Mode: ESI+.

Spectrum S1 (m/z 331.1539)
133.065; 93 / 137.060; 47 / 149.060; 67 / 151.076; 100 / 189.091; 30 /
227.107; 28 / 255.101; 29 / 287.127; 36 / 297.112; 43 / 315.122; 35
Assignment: Fragments: 151.076 C9H11O2+, 149.060 C9H9O2+, 137.060 C8H9O2+, 133.065 C9H9O+. Ion formula C19H23O5+; adduct and structure open. Confidence 1.00. It comes off at 3.1 min.

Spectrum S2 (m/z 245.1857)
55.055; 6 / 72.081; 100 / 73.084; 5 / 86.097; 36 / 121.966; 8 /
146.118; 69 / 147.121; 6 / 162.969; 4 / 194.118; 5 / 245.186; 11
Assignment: Fragments: 146.118 C7H16NO2+, 86.097 C5H12N+, 72.081 C4H10N+. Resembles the [M+H]+ spectrum of Valylproline (CC(C)C(N)C(=O)N1CCCC1C(=O)O, m/z 215.1390); the precursor differs by +C2H6. (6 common, 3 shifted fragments) Ion C12H25N2O3+, neutral C12H24N2O3. Treat the relationship as a lead only. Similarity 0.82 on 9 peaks. It comes off at 2.3 min.

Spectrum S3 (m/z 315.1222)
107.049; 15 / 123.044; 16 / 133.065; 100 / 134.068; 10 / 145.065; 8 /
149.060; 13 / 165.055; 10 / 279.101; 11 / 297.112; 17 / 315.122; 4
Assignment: Ion formula C18H19O5+; adduct and structure open. Class: Furanoid lignans. Confidence 1.00. It comes off at 3.1 min.

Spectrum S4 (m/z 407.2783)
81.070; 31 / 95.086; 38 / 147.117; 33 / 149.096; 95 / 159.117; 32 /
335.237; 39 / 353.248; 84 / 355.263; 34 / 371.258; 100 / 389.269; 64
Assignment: The precursor loses H2O (water) to 389.269, H4O2 (two waters) to 371.258. [M+H]+ of C24H38O5; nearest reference CC(CCC(=O)O)C1CCC2C3C(=O)C(O)C4CC(O)CCC4(C)C3CCC12C, or a close isomer. It comes off at 4.1 min.

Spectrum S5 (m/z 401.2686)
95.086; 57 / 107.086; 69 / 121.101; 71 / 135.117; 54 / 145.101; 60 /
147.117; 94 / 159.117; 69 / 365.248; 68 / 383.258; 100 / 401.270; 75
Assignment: Fragments: 383.258 C25H35O3+, 147.117 C11H15+, 121.101 C9H13+. Level 3: related to the [M+H]+ ion of Bufalin, CC12CCC(O)CC1CCC1C2CCC2(C)C(c3ccc(=O)oc3)CCC12O, with +CH2 (+14.0157 Da). 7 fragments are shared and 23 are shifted. Formula C25H36O4, [M+H]+. The formula is firmer than the structure. It comes off at 4.1 min.

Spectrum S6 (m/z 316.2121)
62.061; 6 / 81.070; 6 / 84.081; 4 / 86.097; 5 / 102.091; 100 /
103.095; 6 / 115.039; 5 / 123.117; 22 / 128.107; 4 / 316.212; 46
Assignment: Fragment formulas: 123.117 C9H15+, 102.091 C5H12NO+, 81.070 C6H9+. Ion C16H30NO5+, likely [M+H]+ of C16H29NO5; structure open. Class: Fatty Acyls. Confidence 0.91. It comes off at 1.7 min.
Chance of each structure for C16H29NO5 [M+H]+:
COC(=O)CCC(=O)OCCN1C(C)(C)CC(O)CC1(C)C 0.11
CC1(C)CC(OC(=O)CCCC(=O)O)CC(C)(C)N1CCO (in silico) 0.03
COC(=O)CCC(=O)OC1CC(C)(C)N(CCO)C(C)(C)C1 (in silico) 0.03
other 0.83

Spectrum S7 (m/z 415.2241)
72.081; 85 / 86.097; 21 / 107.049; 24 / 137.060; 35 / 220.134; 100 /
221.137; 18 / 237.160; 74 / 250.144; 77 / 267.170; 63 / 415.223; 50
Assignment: Assigned ions: 267.170 C14H23N2O3+, 250.144 C14H20NO3+, 237.160 C13H21N2O2+, 220.134 C13H18NO2+, 137.060 C8H9O2+, 72.081 C4H10N+. Ion C23H31N2O5+, likely [M+H]+ of C23H30N2O5; structure open. Class: Phenols. Confidence 0.99. It comes off at 2.8 min.
Chance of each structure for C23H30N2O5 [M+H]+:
COc1cc(CCC(=O)NCCCCNC(=O)CCc2ccc(O)cc2)ccc1O (in silico) 0.21
other 0.79

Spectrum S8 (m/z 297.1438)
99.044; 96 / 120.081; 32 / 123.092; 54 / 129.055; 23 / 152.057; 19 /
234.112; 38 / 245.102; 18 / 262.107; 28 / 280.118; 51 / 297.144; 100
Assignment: Main product ions: 280.118 C14H18NO5+, 123.092 C7H11N2+, 99.044 C5H7O2+. Ion formula probably C14H21N2O5+. Confidence 0.55. It comes off at 0.5 min.

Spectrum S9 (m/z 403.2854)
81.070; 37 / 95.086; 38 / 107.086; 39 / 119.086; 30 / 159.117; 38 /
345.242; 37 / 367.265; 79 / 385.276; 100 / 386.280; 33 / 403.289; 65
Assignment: Assigned ions: 385.276 C25H37O3+, 367.265 C25H35O2+, 159.117 C12H15+, 107.086 C8H11+. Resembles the [M+H]+ spectrum of Alfaxalone (CC(=O)C1CCC2C3CCC4CC(O)CCC4(C)C3C(=O)CC12C, m/z 333.2424); the precursor differs by +C4H6O. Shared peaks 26, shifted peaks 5. Likely C25H38O4, observed as [M+H]+. The link is tentative. It comes off at 4.0 min.

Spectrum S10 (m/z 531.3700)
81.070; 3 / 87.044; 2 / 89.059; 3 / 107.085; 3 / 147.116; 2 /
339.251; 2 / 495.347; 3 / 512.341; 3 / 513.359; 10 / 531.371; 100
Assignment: Main product ions: 513.359 C32H49O5+, 495.347 C32H47O4+, 107.085 C8H11+, 81.070 C6H9+. Ion formula probably C32H51O6+. Confidence 0.60. It comes off at 4.9 min.

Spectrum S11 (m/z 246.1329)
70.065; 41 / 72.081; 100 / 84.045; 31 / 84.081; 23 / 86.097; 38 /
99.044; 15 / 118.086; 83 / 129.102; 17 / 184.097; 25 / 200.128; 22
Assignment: Peaks explained: 184.097 C9H14NO3+, 118.086 C5H12NO2+, 86.097 C5H12N+, 84.045 C4H6NO+, 72.081 C4H10N+, 70.065 C4H8N+. Ion formula C11H20NO5+; adduct and structure open. Class: Carboxylic acids and derivatives. Confidence 1.00. It comes off at 0.5 min.

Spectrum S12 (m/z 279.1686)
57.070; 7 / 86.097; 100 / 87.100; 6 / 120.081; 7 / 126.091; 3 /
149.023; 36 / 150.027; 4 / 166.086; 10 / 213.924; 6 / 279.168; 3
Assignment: Fragment formulas: 166.086 C9H12NO2+, 149.023 C8H5O3+, 86.097 C5H12N+. Ion C15H23N2O3+, likely [M+H]+ of C15H22N2O3; structure open. Class: Carboxylic acids and derivatives. Confidence 0.97. It comes off at 2.7 min.
Chance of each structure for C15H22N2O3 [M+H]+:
H-Ile-Phe, CCC(C)C(N)C(=O)NC(Cc1ccccc1)C(=O)O 0.17
H-Leu-Phe-OH, CC(C)CC(N)C(=O)NC(Cc1ccccc1)C(=O)O 0.06
other 0.77

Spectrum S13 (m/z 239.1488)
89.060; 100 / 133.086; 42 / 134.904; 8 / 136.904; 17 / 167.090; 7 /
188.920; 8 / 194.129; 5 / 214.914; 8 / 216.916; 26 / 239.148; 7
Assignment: Peaks explained: 133.086 C6H13O3+, 89.060 C4H9O2+. Ion formula C10H23O6+; adduct and structure open. Class: Organooxygen compounds. Possibly formed in the source. Confidence 0.97. It comes off at 1.0 min.

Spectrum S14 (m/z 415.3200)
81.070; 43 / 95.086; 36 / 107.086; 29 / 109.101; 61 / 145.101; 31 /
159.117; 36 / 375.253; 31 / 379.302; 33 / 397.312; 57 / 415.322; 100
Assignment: Peaks explained: 397.312 C27H41O2+, 109.101 C8H13+. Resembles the [M+H]+ spectrum of 7-Oxocholesterol (CC(C)CCCC(C)C1CCC2C3C(=O)C=C4CC(O)CCC4(C)C3CCC12C, m/z 401.3414); the precursor differs by +O -H2. 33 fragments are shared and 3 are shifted. So [M+H]+ of C27H42O3. The scaffold is a hypothesis. It comes off at 3.9 min.

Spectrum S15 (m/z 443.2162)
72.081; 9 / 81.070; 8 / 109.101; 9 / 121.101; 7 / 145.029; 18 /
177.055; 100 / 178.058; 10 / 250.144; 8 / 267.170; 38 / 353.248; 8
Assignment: Ion formula C24H31N2O6+; adduct and structure open. Class: Cinnamic acids and derivatives. Confidence 0.98. It comes off at 3.1 min.

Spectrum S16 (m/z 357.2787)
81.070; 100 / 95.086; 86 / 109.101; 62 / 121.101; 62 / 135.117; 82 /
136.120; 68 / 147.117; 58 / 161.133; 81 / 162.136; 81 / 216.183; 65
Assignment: Assigned ions: 135.117 C10H15+, 95.086 C7H11+, 81.070 C6H9+. Ion formula C24H37O2+; adduct and structure open. Class: Steroids and steroid derivatives. Confidence 0.99. It comes off at 4.5 min.

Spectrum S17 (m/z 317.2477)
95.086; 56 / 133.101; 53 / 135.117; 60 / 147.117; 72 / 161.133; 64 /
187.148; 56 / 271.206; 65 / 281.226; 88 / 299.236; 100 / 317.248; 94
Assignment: Losses: H2O (water) to 299.236, H4O2 (two waters) to 281.226. Tentative: pregnenolone (C21H32O2, [M+H]+), CC(=O)C1CCC2C3CC=C4CC(O)CCC4(C)C3CCC12C, or a close isomer. Class: Lipids and lipid-like molecules / Steroids and steroid derivatives. It comes off at 3.5 min.

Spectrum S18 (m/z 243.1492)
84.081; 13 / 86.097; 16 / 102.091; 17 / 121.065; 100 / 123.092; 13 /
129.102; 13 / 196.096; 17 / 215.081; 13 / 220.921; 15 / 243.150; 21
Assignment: Main product ions: 129.102 C6H13N2O+, 123.092 C7H11N2+, 121.065 C8H9O+, 102.091 C5H12NO+, 86.097 C5H12N+, 84.081 C5H10N+. Ion formula C15H19N2O+; adduct and structure open. Confidence 0.98. It comes off at 1.6 min.

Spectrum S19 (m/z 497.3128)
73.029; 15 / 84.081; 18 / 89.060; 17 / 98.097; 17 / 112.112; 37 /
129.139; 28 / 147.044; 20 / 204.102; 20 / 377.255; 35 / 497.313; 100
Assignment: Main product ions: 377.255 C20H33N4O3+, 204.102 C12H14NO2+, 129.139 C7H17N2+, 112.112 C7H14N+. Ion C28H41N4O4+, likely [M+H]+ of C28H40N4O4; structure open. Confidence 0.90. It comes off at 1.7 min.
Chance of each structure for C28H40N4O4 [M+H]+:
O=C1CC(c2ccc(O)cc2)NCCCNCCCCN(C(=O)CCc2ccc(O)cc2)CCCN1 (in silico) 0.20
other 0.80

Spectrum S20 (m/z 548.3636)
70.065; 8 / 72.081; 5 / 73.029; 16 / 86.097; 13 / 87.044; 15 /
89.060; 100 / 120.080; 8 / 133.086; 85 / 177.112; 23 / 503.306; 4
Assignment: Main product ions: 177.112 C8H17O4+, 133.086 C6H13O3+, 89.060 C4H9O2+, 73.029 C3H5O2+. Ion C24H54NO12+, likely [M+NH4]+ of C24H50O12; structure open. Class: Organooxygen compounds. Confidence 0.92. It comes off at 2.4 min.
Chance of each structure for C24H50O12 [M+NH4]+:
CCOCCOCCOCCOCCOCCOCCOCCOCCOCCOCCOCCO (in silico) 0.13
other 0.87

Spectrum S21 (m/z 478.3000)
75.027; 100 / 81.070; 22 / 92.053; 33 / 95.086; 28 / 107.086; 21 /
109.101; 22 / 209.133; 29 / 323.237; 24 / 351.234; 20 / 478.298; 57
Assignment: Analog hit: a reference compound | CSCCNC1CCC2(C)C(C1)CC(O)C1C2CC(O)C2(C)C(C(C)CCC(=O)O)CCC12 | [M+H]+ | delta -4.0313 | -H4. (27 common, 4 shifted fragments) So [M+H]+ of C27H43NO4S. The scaffold is a hypothesis. It comes off at 4.0 min.

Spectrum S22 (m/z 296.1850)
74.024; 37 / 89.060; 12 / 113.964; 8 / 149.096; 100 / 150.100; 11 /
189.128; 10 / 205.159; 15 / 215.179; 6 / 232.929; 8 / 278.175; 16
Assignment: Ion formula C16H26NO4+; adduct and structure open. Confidence 0.99. It comes off at 2.5 min.

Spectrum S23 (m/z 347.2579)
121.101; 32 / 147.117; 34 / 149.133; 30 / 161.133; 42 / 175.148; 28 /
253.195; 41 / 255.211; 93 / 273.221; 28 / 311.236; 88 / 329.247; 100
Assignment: Assigned ions: 329.247 C22H33O2+, 311.236 C22H31O+, 255.211 C19H27+, 161.133 C12H17+, 147.117 C11H15+, 121.101 C9H13+. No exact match. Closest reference: 3a,4b,7a-trihydroxy-5b-cholanoic acid, CC(CCC(=O)O)C1CCC2C3C(O)CC4C(O)C(O)CCC4(C)C3CCC12C ([M+H-2H2O]+ 373.2737), shifted by -26.0157 (-C2H2). (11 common, 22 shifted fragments) Ion formula C22H35O3+. The scaffold is a hypothesis. It comes off at 3.9 min.

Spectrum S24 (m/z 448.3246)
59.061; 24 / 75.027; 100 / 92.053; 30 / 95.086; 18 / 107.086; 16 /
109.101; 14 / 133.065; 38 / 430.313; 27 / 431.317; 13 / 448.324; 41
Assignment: Assigned ions: 133.065 C9H9O+, 92.053 C3H10NS+, 75.027 C3H7S+. Ion formula probably C27H46NO2S+. Confidence 0.84. It comes off at 4.8 min.

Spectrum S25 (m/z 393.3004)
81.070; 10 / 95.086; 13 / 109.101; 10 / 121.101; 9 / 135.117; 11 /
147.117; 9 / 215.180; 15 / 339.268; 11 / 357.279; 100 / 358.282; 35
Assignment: Losses: H4O2 (two waters) to 357.279. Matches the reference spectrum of Deoxycholic acid. Formula C24H40O4, ion [M+H]+, structure CC(CCC(=O)O)C1CCC2C3CCC4CC(O)CCC4(C)C3CC(O)C12C. Alternative with the same formula: CC(CCC(=O)O)C1CCC2C3CCC4C(O)C(O)CCC4(C)C3CCC12C. Belongs to Lipids and lipid-like molecules / Steroids and steroid derivatives. It comes off at 4.9 min.

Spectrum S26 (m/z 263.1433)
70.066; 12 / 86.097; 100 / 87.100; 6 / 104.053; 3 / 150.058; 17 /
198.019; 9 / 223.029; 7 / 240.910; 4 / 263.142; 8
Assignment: Fragment formulas: 150.058 C5H12NO2S+, 86.097 C5H12N+, 70.066 C4H8N+. Putatively H-Ile-Met-OH (C11H22N2O3S, [M+H]+): CCC(C)C(N)C(=O)NC(CCSC)C(=O)O The isomer Leu-met (CSCCC(NC(=O)C(N)CC(C)C)C(=O)O) fits about as well. Compound class: Carboxylic acids and derivatives. It comes off at 1.3 min.

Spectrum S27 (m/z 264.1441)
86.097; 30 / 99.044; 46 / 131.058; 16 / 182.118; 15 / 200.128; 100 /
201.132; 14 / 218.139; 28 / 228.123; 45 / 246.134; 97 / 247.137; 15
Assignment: Main product ions: 246.134 C11H20NO5+, 228.123 C11H18NO4+, 218.139 C10H20NO4+, 200.128 C10H18NO3+, 99.044 C5H7O2+, 86.097 C5H12N+. Ion C11H22NO6+, likely [M+H]+ of C11H21NO6; structure open. Class: Carboxylic acids and derivatives. Confidence 0.97. It comes off at 0.4 min.
Chance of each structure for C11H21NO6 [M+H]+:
CC(C)CC(NCC(=O)C(O)C(O)CO)C(=O)O 0.19
CC(C)CC(NCC1(O)OCC(O)C1O)C(=O)O (in silico) 0.06
other 0.75

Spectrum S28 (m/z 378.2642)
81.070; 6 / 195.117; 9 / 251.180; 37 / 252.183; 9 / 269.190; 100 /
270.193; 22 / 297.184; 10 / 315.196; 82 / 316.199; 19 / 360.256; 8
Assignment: Assigned ions: 315.196 C20H27O3+, 297.184 C20H25O2+, 269.190 C19H25O+, 251.180 C19H23+. Ion formula C22H36NO4+; adduct and structure open. Class: Prenol lipids. Confidence 0.99. It comes off at 4.0 min.

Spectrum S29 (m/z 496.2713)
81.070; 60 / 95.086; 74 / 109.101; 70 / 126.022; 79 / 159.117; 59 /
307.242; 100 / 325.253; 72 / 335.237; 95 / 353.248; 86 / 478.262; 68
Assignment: Fragment formulas: 353.248 C24H33O2+, 335.237 C24H31O+, 325.253 C23H33O+, 307.242 C23H31+, 126.022 C2H8NO3S+, 95.086 C7H11+. Ion formula C26H42NO6S+; adduct and structure open. Class: Steroids and steroid derivatives. Confidence 1.00. It comes off at 3.3 min.

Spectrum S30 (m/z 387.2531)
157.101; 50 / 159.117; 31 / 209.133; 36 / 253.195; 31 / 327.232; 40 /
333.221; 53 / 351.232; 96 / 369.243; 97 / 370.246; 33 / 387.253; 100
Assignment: Peaks explained: 369.243 C24H33O3+, 351.232 C24H31O2+, 333.221 C24H29O+. Level 3: related to the [M+H-H2O]+ ion of Gitoxigenin, CC12CCC(O)CC1CCC1C2CCC2(C)C(C3=CC(=O)OC3)C(O)CC12O, with +CH2 (+14.0157 Da). (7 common, 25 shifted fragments) Ion formula C24H35O4+. The scaffold is a hypothesis. It comes off at 3.5 min.

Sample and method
Sample origin: Rattus norvegicus
Instrument: Q Exactive
Sample: material: feces
Study: ONR RatStudy
Keywords: Sleep Deprivation
